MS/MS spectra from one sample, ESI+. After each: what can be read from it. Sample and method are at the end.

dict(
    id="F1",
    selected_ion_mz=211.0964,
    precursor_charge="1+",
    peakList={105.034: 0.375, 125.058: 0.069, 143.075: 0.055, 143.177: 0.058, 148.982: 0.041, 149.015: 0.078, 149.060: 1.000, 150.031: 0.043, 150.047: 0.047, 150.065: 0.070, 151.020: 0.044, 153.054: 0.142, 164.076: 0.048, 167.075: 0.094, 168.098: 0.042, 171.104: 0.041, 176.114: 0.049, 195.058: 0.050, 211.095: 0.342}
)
Likely formula C11H14O4 ([M+H]+, ion C11H15O4+). Estimated probability 0.94. Retention 1.3 min.
Chance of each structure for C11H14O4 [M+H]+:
2-(2-Hydroxyethoxy)ethyl benzoate, O=C(OCCOCCO)c1ccccc1 0.44
not listed 0.56
Fragment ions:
211.095 = C11H15O4+ (precursor)
153.054 = C8H9O3+ loss of C3H6O
149.060 = C9H9O2+ loss of C2H6O2
125.058 = C7H9O2+ loss of C4H6O2
105.034 = C7H5O+ loss of C4H10O3

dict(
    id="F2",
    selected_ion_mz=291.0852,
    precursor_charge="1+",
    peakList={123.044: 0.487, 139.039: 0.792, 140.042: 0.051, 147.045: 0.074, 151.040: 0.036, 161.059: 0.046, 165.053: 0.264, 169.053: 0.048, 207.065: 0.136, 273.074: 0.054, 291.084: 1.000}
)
[M+H]+, C15H14O6, Oc1cc(O)c2c(c1)OC(c1ccc(O)c(O)c1)C(O)C2, epicatechin [level 2] The isomer 3`,4,4`,5,7-Pentahydroxyflavan (Oc1cc(O)c2c(c1)OC(c1ccc(O)c(O)c1)CC2O) fits about as well. Retention 2.0 min.
Fragment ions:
291.084 = C15H15O6+ (precursor)
273.074 = C15H13O5+ loss of H2O
207.065 = C11H11O4+ loss of C4H4O2
165.053 = C9H9O3+ loss of C6H6O3
161.059 = C10H9O2+ loss of C5H6O4
151.040 = C8H7O3+ loss of C7H8O3
147.045 = C9H7O2+ loss of C6H8O4
139.039 = C7H7O3+ loss of C8H8O3
123.044 = C7H7O2+ loss of C8H8O4

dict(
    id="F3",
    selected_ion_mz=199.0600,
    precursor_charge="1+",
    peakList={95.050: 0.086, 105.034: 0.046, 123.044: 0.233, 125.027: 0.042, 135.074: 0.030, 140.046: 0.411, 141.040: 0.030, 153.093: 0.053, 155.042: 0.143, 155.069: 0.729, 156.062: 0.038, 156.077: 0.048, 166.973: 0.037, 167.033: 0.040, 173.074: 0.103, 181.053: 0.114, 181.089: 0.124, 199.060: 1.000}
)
Likely formula C9H10O5 ([M+H]+, ion C9H11O5+). Class: Benzene and substituted derivatives. Estimated probability 0.93. Retention 2.3 min.
Chance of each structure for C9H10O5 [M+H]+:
Syringic acid, COc1cc(C(=O)O)cc(OC)c1O 0.30
3-Hydroxy-4,5-dimethoxybenzoic acid, COc1cc(C(=O)O)cc(O)c1OC 0.11
not listed 0.59
Fragment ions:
199.060 = C9H11O5+ (precursor)
167.033 = C8H7O4+ loss of CH4O
155.069 = C8H11O3+ loss of CO2
123.044 = C7H7O2+ loss of C2H4O3
105.034 = C7H5O+ loss of C2H6O4
95.050 = C6H7O+ loss of C3H4O4

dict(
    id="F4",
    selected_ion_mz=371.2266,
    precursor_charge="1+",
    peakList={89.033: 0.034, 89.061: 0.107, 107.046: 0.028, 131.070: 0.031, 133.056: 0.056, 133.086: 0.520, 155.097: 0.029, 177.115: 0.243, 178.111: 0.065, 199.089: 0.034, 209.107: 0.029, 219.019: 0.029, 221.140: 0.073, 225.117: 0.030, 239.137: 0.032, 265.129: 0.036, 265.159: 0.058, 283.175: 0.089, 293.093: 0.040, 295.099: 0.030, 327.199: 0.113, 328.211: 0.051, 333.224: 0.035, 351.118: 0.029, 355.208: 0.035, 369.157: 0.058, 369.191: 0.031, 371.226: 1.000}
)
The ion is C16H35O9+. Estimated probability 0.96. Retention 2.4 min.
Fragment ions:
371.226 = C16H35O9+ (precursor)
327.199 = C14H31O8+ loss of C2H4O
283.175 = C12H27O7+ loss of C4H8O2
221.140 = C10H21O5+ loss of C6H14O4
133.086 = C6H13O3+
131.070 = C6H11O3+
89.061 = C4H9O2+

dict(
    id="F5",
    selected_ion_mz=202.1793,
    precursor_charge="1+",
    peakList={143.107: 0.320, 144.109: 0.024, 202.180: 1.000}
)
The ion is C11H24NO2+. Estimated probability 0.98. Retention 2.7 min.
Fragment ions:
202.180 = C11H24NO2+ (precursor)
143.107 = C8H15O2+ loss of C3H9N

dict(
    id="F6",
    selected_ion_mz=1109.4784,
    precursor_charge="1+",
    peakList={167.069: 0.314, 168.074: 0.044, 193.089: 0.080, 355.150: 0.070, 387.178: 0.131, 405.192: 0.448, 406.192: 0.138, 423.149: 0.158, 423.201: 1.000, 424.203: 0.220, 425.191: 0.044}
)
The ion is C54H77O24+. Class: Lignan glycosides. Estimated probability 1.00. Retention 3.0 min.
Chance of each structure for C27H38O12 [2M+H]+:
Ssioriside, COc1cc(CC(CO)C(COC2OCC(O)C(O)C2O)Cc2cc(OC)c(O)c(OC)c2)cc(OC)c1O 0.30
not listed 0.70
Fragment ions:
425.191 = C32H25O+
423.201 = C22H31O8+
423.149 = C17H27O12+
405.192 = C22H29O7+
355.150 = C28H19+
167.069 = C9H11O3+

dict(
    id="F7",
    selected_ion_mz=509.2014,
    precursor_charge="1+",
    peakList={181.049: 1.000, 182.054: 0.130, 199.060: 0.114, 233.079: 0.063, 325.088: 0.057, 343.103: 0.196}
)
Likely formula C25H32O11 ([M+H]+, ion C25H33O11+). Class: Tannins. Estimated probability 0.96. Retention 3.3 min.
Fragment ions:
343.103 = C15H19O9+ loss of C10H14O2
233.079 = C13H13O4+
199.060 = C9H11O5+
181.049 = C9H9O4+

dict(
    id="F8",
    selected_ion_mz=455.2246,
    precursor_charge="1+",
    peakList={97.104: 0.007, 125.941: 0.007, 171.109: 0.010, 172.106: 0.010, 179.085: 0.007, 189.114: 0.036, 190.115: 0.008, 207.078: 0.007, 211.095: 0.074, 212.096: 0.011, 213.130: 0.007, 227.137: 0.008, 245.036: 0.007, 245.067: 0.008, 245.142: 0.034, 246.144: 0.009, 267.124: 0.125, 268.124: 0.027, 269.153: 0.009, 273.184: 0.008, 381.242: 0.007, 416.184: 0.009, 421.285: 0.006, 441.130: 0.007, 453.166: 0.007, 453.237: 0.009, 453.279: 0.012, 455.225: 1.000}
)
Tentative composition C21H36NaO9+. Retention 4.3 min.
Fragment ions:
455.225 = C21H36NaO9+ (precursor)
269.153 = C18H21O2+ loss of C3H15NaO7
267.124 = C14H19O5+ loss of C7H17NaO4
245.067 = C10H13O7+

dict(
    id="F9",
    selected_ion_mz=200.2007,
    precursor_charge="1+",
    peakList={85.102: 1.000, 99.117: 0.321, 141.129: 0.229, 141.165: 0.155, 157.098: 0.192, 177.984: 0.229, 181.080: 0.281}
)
The ion is C12H26NO+. Estimated probability 0.99. Retention 5.5 min.
Fragment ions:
141.165 = C10H21+ loss of C2H5NO
141.129 = C9H17O+ loss of C3H9N
99.117 = C7H15+ loss of C5H11NO
85.102 = C6H13+ loss of C6H13NO

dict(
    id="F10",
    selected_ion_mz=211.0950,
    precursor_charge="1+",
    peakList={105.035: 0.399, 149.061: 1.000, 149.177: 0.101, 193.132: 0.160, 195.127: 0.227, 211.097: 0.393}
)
Likely formula C11H14O4 ([M+H]+, ion C11H15O4+). Class: Benzene and substituted derivatives. Estimated probability 0.99. Retention 9.1 min.
Chance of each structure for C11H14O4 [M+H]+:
2-(2-Hydroxyethoxy)ethyl benzoate, O=C(OCCOCCO)c1ccccc1 0.48
not listed 0.52
Fragment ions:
211.097 = C11H15O4+ (precursor)
149.061 = C9H9O2+ loss of C2H6O2
105.035 = C7H5O+ loss of C4H10O3

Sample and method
Sample origin: Homo sapiens
MS platform: maXis
Preparation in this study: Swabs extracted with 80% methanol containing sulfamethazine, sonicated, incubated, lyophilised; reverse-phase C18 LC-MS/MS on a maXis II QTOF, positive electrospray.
Sample metadata: material: skin swab; method: reverse phase C18, positive ESI, maXis II; treatment: decomposition of donor body outdoors; extract: 80% methanol; clinical group: deceased
Project: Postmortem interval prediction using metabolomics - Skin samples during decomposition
